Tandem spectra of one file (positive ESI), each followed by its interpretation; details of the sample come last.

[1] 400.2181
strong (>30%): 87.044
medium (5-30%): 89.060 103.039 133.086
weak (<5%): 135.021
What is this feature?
C16H34NO10+; most likely C16H30O10 as [M+NH4]+. No structure assigned. tR 2.9 min.
Peaks:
87.044: C4H7O2+
89.060: C4H9O2+
103.039: C4H7O3+
Possible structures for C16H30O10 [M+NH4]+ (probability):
CC(=O)OCCOCCOCCOCCOCCOCCOCC(=O)O (21%)
other (79%)

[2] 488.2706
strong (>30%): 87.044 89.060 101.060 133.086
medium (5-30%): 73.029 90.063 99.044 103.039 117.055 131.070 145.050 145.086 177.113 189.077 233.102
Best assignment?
C20H42NO12+; most likely C20H38O12 as [M+NH4]+. No structure assigned. tR 2.9 min.
Peaks:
73.029: C3H5O2+
87.044: C4H7O2+
89.060: C4H9O2+
99.044: C5H7O2+
101.060: C5H9O2+
103.039: C4H7O3+
117.055: C5H9O3+
131.070: C6H11O3+
145.050: C6H9O4+
145.086: C7H13O3+
189.077: C8H13O5+
233.102: C10H17O6+
Possible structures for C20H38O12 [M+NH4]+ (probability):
O=C(O)CCC(=O)OCCOCCOCCOCCOCCOCCOCCOCCO (in silico) (19%)
other (81%)

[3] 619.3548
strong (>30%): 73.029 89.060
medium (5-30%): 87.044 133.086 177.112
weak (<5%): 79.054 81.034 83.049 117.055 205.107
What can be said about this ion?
Ion formula C27H55O15+; adduct and structure open. tR 3.3 min.
Peaks:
73.029: C3H5O2+
81.034: C5H5O+
87.044: C4H7O2+
89.060: C4H9O2+

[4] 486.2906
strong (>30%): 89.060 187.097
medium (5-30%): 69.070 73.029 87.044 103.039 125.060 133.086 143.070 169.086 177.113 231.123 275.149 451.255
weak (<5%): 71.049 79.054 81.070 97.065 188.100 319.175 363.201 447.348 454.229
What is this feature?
C21H44NO11+; most likely C21H40O11 as [M+NH4]+. No structure assigned. tR 3.4 min.
Peaks:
69.070: C5H9+
73.029: C3H5O2+
87.044: C4H7O2+
89.060: C4H9O2+
103.039: C4H7O3+
125.060: C7H9O2+
143.070: C7H11O3+
169.086: C9H13O3+
187.097: C9H15O4+
231.123: C11H19O5+
451.255: C21H39O10+ (H2O + NH3 lost)
Possible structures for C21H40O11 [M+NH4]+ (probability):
O=C(O)CCCCCC(=O)OCCOCCOCCOCCOCCOCCOCCO (in silico) (16%)
other (84%)

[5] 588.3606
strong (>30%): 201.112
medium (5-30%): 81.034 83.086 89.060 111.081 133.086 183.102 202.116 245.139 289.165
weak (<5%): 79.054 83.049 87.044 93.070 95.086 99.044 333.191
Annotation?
C26H54NO13+; most likely C26H50O13 as [M+NH4]+. No structure assigned. tR 3.8 min.
Peaks:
79.054: C6H7+
81.034: C5H5O+
83.049: C5H7O+
83.086: C6H11+
89.060: C4H9O2+
99.044: C5H7O2+
111.081: C7H11O+
183.102: C10H15O3+
201.112: C10H17O4+
245.139: C12H21O5+
289.165: C14H25O6+
Possible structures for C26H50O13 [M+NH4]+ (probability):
O=C(CCCCCCC(=O)OCCOCCOCCOCCOCCO)OCCOCCOCCOCCO (in silico) (19%)
other (81%)

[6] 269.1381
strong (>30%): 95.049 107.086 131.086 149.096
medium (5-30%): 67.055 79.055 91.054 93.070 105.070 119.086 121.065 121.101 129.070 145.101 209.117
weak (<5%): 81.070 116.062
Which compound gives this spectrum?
Ion formula C14H21O5+; adduct and structure open. tR 4.1 min.
Peaks:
67.055: C5H7+
79.055: C6H7+
81.070: C6H9+
91.054: C7H7+
93.070: C7H9+
95.049: C6H7O+
105.070: C8H9+
107.086: C8H11+
119.086: C9H11+
121.065: C8H9O+
121.101: C9H13+
129.070: C10H9+
131.086: C10H11+
145.101: C11H13+
149.096: C10H13O+
209.117: C12H17O3+ (C2H4O2 lost)

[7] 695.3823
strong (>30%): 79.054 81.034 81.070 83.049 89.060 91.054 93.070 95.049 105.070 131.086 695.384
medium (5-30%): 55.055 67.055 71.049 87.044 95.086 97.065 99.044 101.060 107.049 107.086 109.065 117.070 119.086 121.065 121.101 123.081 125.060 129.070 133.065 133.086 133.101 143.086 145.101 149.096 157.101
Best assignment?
C31H60NaO15+; most likely C31H60O15 as [M+Na]+. No structure assigned. This ion alone may not settle the call. tR 4.1 min.
Peaks:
55.055: C4H7+
67.055: C5H7+
71.049: C4H7O+
79.054: C6H7+
81.034: C5H5O+
81.070: C6H9+
83.049: C5H7O+
87.044: C4H7O2+
89.060: C4H9O2+
91.054: C7H7+
93.070: C7H9+
95.049: C6H7O+
95.086: C7H11+
97.065: C6H9O+
99.044: C5H7O2+
101.060: C5H9O2+
105.070: C8H9+
107.049: C7H7O+
107.086: C8H11+
109.065: C7H9O+
117.070: C9H9+
119.086: C9H11+
121.065: C8H9O+
121.101: C9H13+
123.081: C8H11O+
125.060: C7H9O2+
129.070: C10H9+
131.086: C10H11+
133.065: C9H9O+
143.086: C11H11+
145.101: C11H13+
149.096: C10H13O+
157.101: C12H13+
695.384: C31H60NaO15+ precursor

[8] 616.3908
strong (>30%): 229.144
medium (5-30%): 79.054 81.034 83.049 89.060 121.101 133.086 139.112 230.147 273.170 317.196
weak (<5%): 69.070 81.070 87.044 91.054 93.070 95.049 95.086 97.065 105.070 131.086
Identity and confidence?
C28H58NO13+; most likely C28H54O13 as [M+NH4]+. No structure assigned. tR 4.3 min.
Peaks:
79.054: C6H7+
81.034: C5H5O+
81.070: C6H9+
83.049: C5H7O+
89.060: C4H9O2+
93.070: C7H9+
121.101: C9H13+
139.112: C9H15O+
229.144: C12H21O4+
273.170: C14H25O5+
317.196: C16H29O6+
Possible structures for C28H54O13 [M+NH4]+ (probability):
O=C(CCCCCCCCC(=O)OCCOCCOCCOCCOCCO)OCCOCCOCCOCCO (in silico) (9%)
O=C(O)CCCCCCCCC(=O)OCCOCCOCCOCCOCCOCCOCCOCCOCCO (in silico) (7%)
other (84%)

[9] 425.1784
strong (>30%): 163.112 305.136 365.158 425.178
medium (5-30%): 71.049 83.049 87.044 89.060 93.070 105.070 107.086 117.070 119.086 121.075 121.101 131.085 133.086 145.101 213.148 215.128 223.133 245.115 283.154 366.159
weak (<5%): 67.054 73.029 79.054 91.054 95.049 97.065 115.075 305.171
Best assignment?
C19H30NaO9+; most likely C19H30O9 as [M+Na]+. No structure assigned. tR 4.3 min.
Peaks:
71.049: C4H7O+
83.049: C5H7O+
87.044: C4H7O2+
89.060: C4H9O2+
93.070: C7H9+
105.070: C8H9+
107.086: C8H11+
117.070: C9H9+
119.086: C9H11+
121.101: C9H13+
131.085: C10H11+
145.101: C11H13+
163.112: C11H15O+
213.148: C12H21O3+
215.128: C11H19O4+
223.133: C13H19O3+
245.115: C13H18NaO3+
283.154: C15H23O5+
305.136: C15H22NaO5+
365.158: C17H26NaO7+ (C2H4O2 lost)
425.178: C19H30NaO9+ precursor

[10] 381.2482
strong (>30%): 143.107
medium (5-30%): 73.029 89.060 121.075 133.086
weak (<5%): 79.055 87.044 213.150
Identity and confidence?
C18H37O8+; most likely C18H36O8 as [M+H]+. No structure assigned. tR 4.4 min.
Peaks:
73.029: C3H5O2+
89.060: C4H9O2+
143.107: C8H15O2+

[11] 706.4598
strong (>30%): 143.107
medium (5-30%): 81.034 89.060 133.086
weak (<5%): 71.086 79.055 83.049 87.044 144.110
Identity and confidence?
C32H68NO15+; most likely C32H64O15 as [M+NH4]+. No structure assigned. tR 4.6 min.
Peaks:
79.055: C6H7+
81.034: C5H5O+
83.049: C5H7O+
89.060: C4H9O2+
143.107: C8H15O2+
Possible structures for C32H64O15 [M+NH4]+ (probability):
CCCCCC(=O)OCCOCCOCCOCCOCCOCCOCCOCCOCCOCCOCCOCCOCCO (in silico) (18%)
other (82%)

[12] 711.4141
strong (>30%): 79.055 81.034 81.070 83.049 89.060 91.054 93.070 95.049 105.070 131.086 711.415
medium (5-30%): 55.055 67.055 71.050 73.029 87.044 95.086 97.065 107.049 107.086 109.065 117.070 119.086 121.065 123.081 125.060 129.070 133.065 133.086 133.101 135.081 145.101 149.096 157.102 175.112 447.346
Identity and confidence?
C32H64NaO15+; most likely C32H64O15 as [M+Na]+. No structure assigned. This ion alone may not settle the call. tR 4.6 min.
Peaks:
55.055: C4H7+
67.055: C5H7+
71.050: C4H7O+
73.029: C3H5O2+
79.055: C6H7+
81.034: C5H5O+
81.070: C6H9+
83.049: C5H7O+
87.044: C4H7O2+
89.060: C4H9O2+
91.054: C7H7+
93.070: C7H9+
95.049: C6H7O+
95.086: C7H11+
97.065: C6H9O+
105.070: C8H9+
107.049: C7H7O+
107.086: C8H11+
109.065: C7H9O+
117.070: C9H9+
119.086: C9H11+
121.065: C8H9O+
123.081: C8H11O+
125.060: C7H9O2+
129.070: C10H9+
131.086: C10H11+
133.065: C9H9O+
135.081: C9H11O+
145.101: C11H13+
149.096: C10H13O+
157.102: C12H13+
175.112: C12H15O+
711.415: C32H64NaO15+ precursor

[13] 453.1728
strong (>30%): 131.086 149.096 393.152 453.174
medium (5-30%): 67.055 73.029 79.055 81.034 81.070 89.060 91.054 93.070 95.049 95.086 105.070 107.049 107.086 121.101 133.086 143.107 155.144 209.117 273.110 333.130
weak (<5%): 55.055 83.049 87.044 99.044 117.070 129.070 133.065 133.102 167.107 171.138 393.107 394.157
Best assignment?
C20H30NaO10+; most likely C20H30O10 as [M+Na]+. No structure assigned. tR 4.8 min.
Peaks:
55.055: C4H7+
67.055: C5H7+
73.029: C3H5O2+
79.055: C6H7+
81.034: C5H5O+
81.070: C6H9+
83.049: C5H7O+
87.044: C4H7O2+
89.060: C4H9O2+
91.054: C7H7+
93.070: C7H9+
95.049: C6H7O+
95.086: C7H11+
99.044: C5H7O2+
105.070: C8H9+
107.049: C7H7O+
107.086: C8H11+
117.070: C9H9+
121.101: C9H13+
129.070: C10H9+
131.086: C10H11+
133.065: C9H9O+
143.107: C8H15O2+
149.096: C10H13O+
155.144: C10H19O+
167.107: C10H15O2+
171.138: C10H19O2+
209.117: C12H17O3+
273.110: C14H18NaO4+
333.130: C16H22NaO6+
393.152: C18H26NaO8+ (C2H4O2 lost)
453.174: C20H30NaO10+ precursor
Possible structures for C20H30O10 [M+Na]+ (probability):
CC(=O)OC(C)CC(CC(CC1CC(OC(C)=O)CC(=O)O1)OC(C)=O)OC(C)=O (24%)
CC(=O)OCC1C(COC(C)=O)C(COC(C)=O)C(COC(C)=O)C1COC(C)=O (8%)
other (68%)

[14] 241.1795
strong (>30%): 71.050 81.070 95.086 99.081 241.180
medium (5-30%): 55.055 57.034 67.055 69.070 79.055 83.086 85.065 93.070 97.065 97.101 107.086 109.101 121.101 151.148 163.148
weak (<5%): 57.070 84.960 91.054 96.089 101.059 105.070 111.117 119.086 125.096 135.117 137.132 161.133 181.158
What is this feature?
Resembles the [M+H]+ spectrum of FA 14:1 (m/z 227.2006); the precursor differs by +O -H2. Formula C14H24O3, [M+H]+. The formula is firmer than the structure. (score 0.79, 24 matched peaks). tR 4.8 min.
Peaks:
55.055: C4H7+
57.034: C3H5O+
57.070: C4H9+
67.055: C5H7+
69.070: C5H9+
71.050: C4H7O+
79.055: C6H7+
81.070: C6H9+
83.086: C6H11+
85.065: C5H9O+
93.070: C7H9+
95.086: C7H11+
97.065: C6H9O+
97.101: C7H13+
99.081: C6H11O+
101.059: C5H9O2+
105.070: C8H9+
107.086: C8H11+
109.101: C8H13+
111.117: C8H15+
121.101: C9H13+
125.096: C8H13O+
135.117: C10H15+
137.132: C10H17+
241.180: C14H25O3+ precursor

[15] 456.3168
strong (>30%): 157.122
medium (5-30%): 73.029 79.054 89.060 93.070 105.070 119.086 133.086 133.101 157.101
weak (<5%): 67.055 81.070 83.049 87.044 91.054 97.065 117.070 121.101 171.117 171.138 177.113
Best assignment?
C21H46NO9+; most likely C21H42O9 as [M+NH4]+. No structure assigned. tR 4.9 min.
Peaks:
67.055: C5H7+
73.029: C3H5O2+
79.054: C6H7+
81.070: C6H9+
89.060: C4H9O2+
93.070: C7H9+
105.070: C8H9+
119.086: C9H11+
121.101: C9H13+
157.101: C12H13+
157.122: C9H17O2+
171.117: C13H15+
171.138: C10H19O2+
Possible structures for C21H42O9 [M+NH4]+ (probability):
CCCCCCC(=O)OCCOCCOCCOCCOCCOCCOCCO (11%)
other (89%)

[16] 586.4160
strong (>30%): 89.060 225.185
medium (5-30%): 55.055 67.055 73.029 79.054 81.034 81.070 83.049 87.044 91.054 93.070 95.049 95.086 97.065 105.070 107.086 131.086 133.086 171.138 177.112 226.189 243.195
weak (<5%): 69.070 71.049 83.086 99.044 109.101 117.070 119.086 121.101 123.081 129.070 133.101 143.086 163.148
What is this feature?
C28H60NO11+; most likely C28H56O11 as [M+NH4]+. No structure assigned. tR 4.9 min.
Peaks:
55.055: C4H7+
67.055: C5H7+
69.070: C5H9+
73.029: C3H5O2+
79.054: C6H7+
81.034: C5H5O+
81.070: C6H9+
83.049: C5H7O+
87.044: C4H7O2+
89.060: C4H9O2+
91.054: C7H7+
93.070: C7H9+
95.049: C6H7O+
95.086: C7H11+
97.065: C6H9O+
99.044: C5H7O2+
105.070: C8H9+
107.086: C8H11+
119.086: C9H11+
129.070: C10H9+
131.086: C10H11+
163.148: C12H19+
171.138: C10H19O2+
225.185: C14H25O2+
243.195: C14H27O3+

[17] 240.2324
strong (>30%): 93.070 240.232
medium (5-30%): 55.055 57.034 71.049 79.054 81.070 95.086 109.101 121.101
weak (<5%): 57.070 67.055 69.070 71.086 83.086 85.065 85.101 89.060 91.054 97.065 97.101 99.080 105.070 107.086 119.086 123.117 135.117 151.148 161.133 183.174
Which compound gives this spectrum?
Tentative composition C15H30NO+. tR 4.9 min.
Peaks:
55.055: C4H7+
57.034: C3H5O+
57.070: C4H9+
67.055: C5H7+
69.070: C5H9+
71.049: C4H7O+
71.086: C5H11+
79.054: C6H7+
81.070: C6H9+
83.086: C6H11+
85.065: C5H9O+
85.101: C6H13+
91.054: C7H7+
93.070: C7H9+
95.086: C7H11+
97.101: C7H13+
105.070: C8H9+
107.086: C8H11+
109.101: C8H13+
119.086: C9H11+
121.101: C9H13+
151.148: C11H19+ (C4H11NO lost)
183.174: C12H23O+ (C3H7N lost)
240.232: C15H30NO+ precursor

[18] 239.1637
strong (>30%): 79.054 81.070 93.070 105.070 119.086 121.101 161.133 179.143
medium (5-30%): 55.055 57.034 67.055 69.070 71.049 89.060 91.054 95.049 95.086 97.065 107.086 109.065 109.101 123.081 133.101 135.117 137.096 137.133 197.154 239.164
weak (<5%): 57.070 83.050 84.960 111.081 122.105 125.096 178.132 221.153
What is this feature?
C14H23O3+; most likely C14H22O3 as [M+H]+. No structure assigned. tR 5.0 min.
Peaks:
55.055: C4H7+
57.034: C3H5O+
57.070: C4H9+
67.055: C5H7+
69.070: C5H9+
71.049: C4H7O+
79.054: C6H7+
81.070: C6H9+
91.054: C7H7+
93.070: C7H9+
95.049: C6H7O+
95.086: C7H11+
97.065: C6H9O+
105.070: C8H9+
107.086: C8H11+
109.065: C7H9O+
109.101: C8H13+
111.081: C7H11O+
119.086: C9H11+
121.101: C9H13+
123.081: C8H11O+
135.117: C10H15+
137.096: C9H13O+
137.133: C10H17+
161.133: C12H17+ (C2H6O3 lost)
179.143: C12H19O+ (C2H4O2 lost)
197.154: C12H21O2+ (C2H2O lost)
239.164: C14H23O3+ precursor

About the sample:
MS platform: Q Exactive
Run type: blank
Method: C18 RP-UHPLC Q Exactive positive
Project: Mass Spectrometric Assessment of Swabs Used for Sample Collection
